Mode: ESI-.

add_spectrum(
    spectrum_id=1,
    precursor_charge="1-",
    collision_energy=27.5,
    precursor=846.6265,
    data={91.9726: 3, 91.9788: 2, 168.0442: 3, 224.0704: 2, 281.2487: (100, "C18H33O2-"), 283.2639: 3, 295.2636: (8, "C19H35O2-"), 297.2799: (35, "C19H37O2-"), 522.3528: 4, 786.6002: (6, "C44H85NO8P- (loss of C2H4O2)")}
)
PC 18:1_19:0, C45H88NO8P, [M+HCOO]-; phosphatidylcholine by its class-specific fragments. tR 856 s.

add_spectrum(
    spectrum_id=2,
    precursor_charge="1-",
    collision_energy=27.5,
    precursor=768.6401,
    data={59.0138: (63, "C2H3O2-"), 71.0141: (48, "C3H3O2-"), 89.0251: (100, "C3H5O3-"), 91.9755: 87, 101.0254: (59, "C4H5O3-"), 113.0259: (24, "C5H5O3-"), 119.0364: (43, "C4H7O4-"), 134.9318: 14, 217.1339: 14, 283.2667: (21, "C18H35O2-"), 304.2371: 16, 524.7499: 14, 555.8116: 15, 606.5812: (53, "C39H76NO3-")}
)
Likely formula C45H87NO8 ([M-H]-, ion C45H86NO8-). Likely class: Sphingolipids. Estimated probability 0.93. tR 873 s.

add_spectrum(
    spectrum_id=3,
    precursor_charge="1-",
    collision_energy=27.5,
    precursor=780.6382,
    data={59.0138: (63, "C2H3O2-"), 71.0139: (46, "C3H3O2-"), 89.0252: (100, "C3H5O3-"), 91.9757: 88, 93.9589: 18, 101.0255: (65, "C4H5O3-"), 113.0262: 30, 119.0367: (38, "C4H7O4-"), 182.2068: 20, 190.0926: 17, 202.8694: 18, 210.2084: 18, 265.0321: 24, 359.2950: (25, "C24H39O2-"), 391.1735: 20, 506.7506: 22, 618.5823: (88, "C40H76NO3-")}
)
Likely formula C46H87NO8 ([M-H]-, ion C46H86NO8-). Likely class: Sphingolipids. Estimated probability 0.96. tR 831 s.

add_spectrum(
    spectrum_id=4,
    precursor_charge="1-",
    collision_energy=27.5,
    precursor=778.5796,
    data={91.9780: 4, 132.9904: 2, 190.8606: 2, 232.7838: 2, 287.2751: (5, "C21H35-"), 305.2494: 3, 331.2645: (100, "C22H35O2-"), 331.3045: (4, "C23H39O-"), 464.3156: (13, "C23H47NO6P-")}
)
[M-H]- of PE O-40:5, C45H82NO7P. Estimated probability 0.96. tR 843 s.

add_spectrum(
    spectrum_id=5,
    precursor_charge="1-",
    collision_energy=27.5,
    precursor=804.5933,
    data={56.9389: 4, 57.0778: 3, 91.9774: 15, 142.0080: 4, 255.2326: (8, "C16H31O2-"), 259.2432: (11, "C19H31-"), 281.2487: (29, "C18H33O2-"), 283.2430: (20, "C21H31-"), 303.2329: (100, "C20H31O2-"), 327.2327: 36, 421.0319: 6, 476.3540: (5, "C25H51NO5P-"), 494.3616: 18, 500.3504: (5, "C27H51NO5P-"), 518.3585: 12}
)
Likely formula C47H84NO7P ([M-H]-, ion C47H83NO7P-). Likely class: Glycerophospholipids. Estimated probability 0.93. tR 872 s.

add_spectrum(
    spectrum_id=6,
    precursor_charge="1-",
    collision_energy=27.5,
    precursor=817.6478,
    data={56.9001: 3, 59.0138: (8, "C2H3O2-"), 71.0141: (7, "C3H3O2-"), 78.9597: (10, "O3P-"), 89.0252: (13, "C3H5O3-"), 91.9765: 16, 101.0257: (8, "C4H5O3-"), 103.9466: 4, 167.8901: 4, 168.0442: (49, "C4H11NO4P-"), 368.1132: 5, 375.0246: 4, 410.3625: (8, "C25H48NO3-"), 411.3692: 9, 493.9955: 5, 757.6239: (100, "C43H86N2O6P- (loss of C2H4O2)")}
)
Lipid: SM 39:1;O2 (C44H89N2O6P, [M+HCOO]-). Only the total of carbons and double bonds is known. tR 840 s.

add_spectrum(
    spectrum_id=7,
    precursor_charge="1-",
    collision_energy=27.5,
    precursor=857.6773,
    data={78.9594: (12, "O3P-"), 91.9760: 41, 168.0437: (60, "C4H11NO4P-"), 305.2490: (28, "C20H33O2-"), 306.2530: 20, 392.9571: 12, 440.8529: 10, 569.8774: 11, 797.6555: (100, "C46H90N2O6P- (loss of C2H4O2)")}
)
[M+HCOO]- of SM 42:2;O2, C47H93N2O6P (rule-based lipid annotation). Only the total of carbons and double bonds is known. tR 831 s.

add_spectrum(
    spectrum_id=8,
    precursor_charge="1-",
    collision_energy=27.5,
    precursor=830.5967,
    data={91.9755: 40, 168.0440: (9, "C4H11NO4P-"), 171.0244: 10, 235.0008: (10, "C7H8O7P-"), 279.2331: (100, "C18H31O2-"), 281.2471: (16, "C18H33O2-"), 283.2635: (27, "C18H35O2-"), 325.2480: 9, 770.6237: 24}
)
The ion is C45H85NO10P-. Likely class: Glycerophospholipids. Estimated probability 0.98. tR 838 s.

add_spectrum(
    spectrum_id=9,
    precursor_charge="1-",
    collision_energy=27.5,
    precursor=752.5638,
    data={91.9721: 3, 91.9778: 4, 181.2067: 2, 196.0390: 2, 277.2180: 3, 277.8098: 2, 305.2125: 2, 305.2487: (100, "C20H33O2-"), 446.3051: (6, "C23H45NO5P-"), 464.3131: (10, "C23H47NO6P-")}
)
Likely formula C43H80NO7P ([M-H]-, ion C43H79NO7P-). Likely class: Glycerophospholipids. Estimated probability 0.97. tR 846 s.

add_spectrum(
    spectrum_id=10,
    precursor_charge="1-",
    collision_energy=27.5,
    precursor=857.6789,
    data={61.9883: 15, 78.9597: (17, "O3P-"), 91.9713: 17, 91.9775: 36, 168.0441: (51, "C4H11NO4P-"), 219.7704: 8, 259.3052: 8, 273.9092: 8, 273.9419: 11, 305.2482: 14, 587.7895: 12, 691.2346: 9, 797.6544: (100, "C46H90N2O6P- (loss of C2H4O2)"), 812.6794: 9}
)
Fragments are those of a sphingomyelin. Mass fits SM 42:2;O2, C47H93N2O6P, as [M+HCOO]-. tR 853 s.

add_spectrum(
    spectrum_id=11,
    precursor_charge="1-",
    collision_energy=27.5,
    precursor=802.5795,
    data={59.0135: (5, "C2H3O2-"), 91.9735: 18, 140.0131: (11, "C2H7NO4P-"), 175.1501: (5, "C13H19-"), 193.8138: 4, 196.0384: (7, "C5H11NO5P-"), 196.9494: 5, 229.1957: (10, "C17H25-"), 279.2330: (23, "C18H31O2-"), 283.2432: (65, "C21H31-"), 322.8738: 5, 327.2331: 100, 369.8160: 5, 446.0251: 5, 474.3362: (19, "C25H49NO5P-"), 492.3466: 47, 511.3214: (5, "C28H48O6P-")}
)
Likely formula C47H82NO7P ([M-H]-, ion C47H81NO7P-). Likely class: Glycerophospholipids. Estimated probability 0.98. tR 850 s.

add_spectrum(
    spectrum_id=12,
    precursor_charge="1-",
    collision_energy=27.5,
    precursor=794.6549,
    data={59.0138: (99, "C2H3O2-"), 71.0139: (64, "C3H3O2-"), 89.0248: (100, "C3H5O3-"), 91.9737: 71, 101.0256: (60, "C4H5O3-"), 113.0257: (31, "C5H5O3-"), 119.0364: (66, "C4H7O4-"), 139.9198: 18, 252.9792: 20, 302.7469: 24, 376.3607: (27, "C25H46NO-"), 377.8709: 20, 390.3744: (28, "C26H48NO-"), 492.6814: 21, 632.5966: (81, "C41H78NO3-"), 676.1967: 20}
)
[M-H]- of HexCer 41:2;O2, C47H89NO8. Estimated probability 0.95. tR 860 s.

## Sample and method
Sample origin: Mus musculus
Acquired on: Thermo Q Exactive Orbitrap
Medium: linoleic acid-enriched diet
Treatment: dimethyl fumarate
Material: blood plasma
Sample metadata: sample source: Plasma; chromatography: Reversed phase; Thermo Acclaim C30 (150 x 2.1mm,3um); diet: LA
Dataset: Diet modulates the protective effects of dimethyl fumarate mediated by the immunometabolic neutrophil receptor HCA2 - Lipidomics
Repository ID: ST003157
